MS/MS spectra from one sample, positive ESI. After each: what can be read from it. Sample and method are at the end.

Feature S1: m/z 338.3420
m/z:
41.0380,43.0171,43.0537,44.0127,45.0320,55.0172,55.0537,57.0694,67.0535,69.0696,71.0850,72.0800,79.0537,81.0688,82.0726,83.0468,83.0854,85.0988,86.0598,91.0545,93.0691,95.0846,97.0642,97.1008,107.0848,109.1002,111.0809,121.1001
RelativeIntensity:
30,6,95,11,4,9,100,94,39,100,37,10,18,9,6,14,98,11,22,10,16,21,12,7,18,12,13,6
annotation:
C3H5+,C2H3O+,C3H7+,-,-,C3H3O+,C4H7+,C4H9+,C5H7+,C5H9+,C5H11+,C4H10N+,-,C6H9+,-,-,C6H11+,-,C4H8NO+,-,C7H9+,C7H11+,C6H9O+,C7H13+,C8H11+,C8H13+,C7H11O+,C9H13+
Level 3: C22H43NO | [M+H]+ | FA 22:1 amide or isomer. Retention 365 s.

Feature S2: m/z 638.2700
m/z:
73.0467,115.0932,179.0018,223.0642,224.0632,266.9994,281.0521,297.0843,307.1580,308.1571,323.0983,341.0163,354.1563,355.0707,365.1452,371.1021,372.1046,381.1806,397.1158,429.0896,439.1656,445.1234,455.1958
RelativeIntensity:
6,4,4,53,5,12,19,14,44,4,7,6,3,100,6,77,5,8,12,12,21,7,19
Unknown. Retention 400 s.

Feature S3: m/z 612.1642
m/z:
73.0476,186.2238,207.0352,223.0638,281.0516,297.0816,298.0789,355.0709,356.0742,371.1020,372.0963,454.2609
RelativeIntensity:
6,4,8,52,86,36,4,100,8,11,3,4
Not annotated. Retention 410 s.

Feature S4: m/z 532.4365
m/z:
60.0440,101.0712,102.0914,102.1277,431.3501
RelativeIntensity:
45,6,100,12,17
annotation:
C2H6NO+,-,C5H12NO+,C6H16N+,C28H47O3+
Level 4: C33H58NO4+. Retention 422 s.

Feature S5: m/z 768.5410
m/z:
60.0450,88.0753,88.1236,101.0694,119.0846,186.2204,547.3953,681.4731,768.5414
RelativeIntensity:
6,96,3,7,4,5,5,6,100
Unknown. Retention 430 s.

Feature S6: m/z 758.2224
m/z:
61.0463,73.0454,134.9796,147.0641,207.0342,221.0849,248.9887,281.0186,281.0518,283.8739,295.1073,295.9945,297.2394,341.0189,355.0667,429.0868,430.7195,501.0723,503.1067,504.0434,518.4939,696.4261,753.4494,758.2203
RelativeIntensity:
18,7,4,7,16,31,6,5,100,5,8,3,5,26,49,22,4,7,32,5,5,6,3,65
No annotation. Retention 435 s.

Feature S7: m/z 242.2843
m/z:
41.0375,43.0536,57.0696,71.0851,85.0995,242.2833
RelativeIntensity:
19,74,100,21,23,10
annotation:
C3H5+,C3H7+,C4H9+,C5H11+,-,C16H36N+ precursor
The ion is C16H36N+. Likely class: Organonitrogen compounds. Estimated probability 1.00. Retention 586 s.

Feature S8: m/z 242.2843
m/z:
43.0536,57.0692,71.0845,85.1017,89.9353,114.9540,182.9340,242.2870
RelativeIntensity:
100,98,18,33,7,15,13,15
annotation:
C3H7+,C4H9+,C5H11+,C6H13+,-,-,-,-
The ion is C16H36N+. Estimated probability 1.00. Retention 591 s.

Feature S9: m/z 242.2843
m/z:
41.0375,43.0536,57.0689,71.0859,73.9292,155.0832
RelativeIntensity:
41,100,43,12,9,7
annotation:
C3H5+,C3H7+,C4H9+,C5H11+,-,-
The ion is C16H36N+. Estimated probability 1.00. Retention 591 s.

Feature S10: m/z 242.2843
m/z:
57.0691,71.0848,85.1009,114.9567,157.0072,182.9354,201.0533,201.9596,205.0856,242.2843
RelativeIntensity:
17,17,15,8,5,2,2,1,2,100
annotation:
C4H9+,C5H11+,C6H13+,-,-,-,-,-,-,C16H36N+ precursor
The ion is C16H36N+. Estimated probability 1.00. Retention 592 s.

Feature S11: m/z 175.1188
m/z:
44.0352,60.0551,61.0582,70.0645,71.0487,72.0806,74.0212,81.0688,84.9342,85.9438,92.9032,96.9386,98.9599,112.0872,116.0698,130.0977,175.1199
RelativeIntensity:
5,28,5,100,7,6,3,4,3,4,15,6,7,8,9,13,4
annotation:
-,-,-,C4H8N+,C4H7O+,C4H10N+,-,-,-,-,-,-,-,C5H10N3+,C5H10NO2+,C5H12N3O+,C6H15N4O2+ precursor
[M+H]+ of C6H14N4O2. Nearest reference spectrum Arginine, N=C(N)NCCCC(N)C(=O)O; the fit is partial, so an isomer is as likely. Retention 594 s.

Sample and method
Source: Thapsia garganica
Preparation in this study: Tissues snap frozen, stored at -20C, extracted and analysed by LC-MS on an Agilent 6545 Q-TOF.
Project: Thapsia Chemical Defense
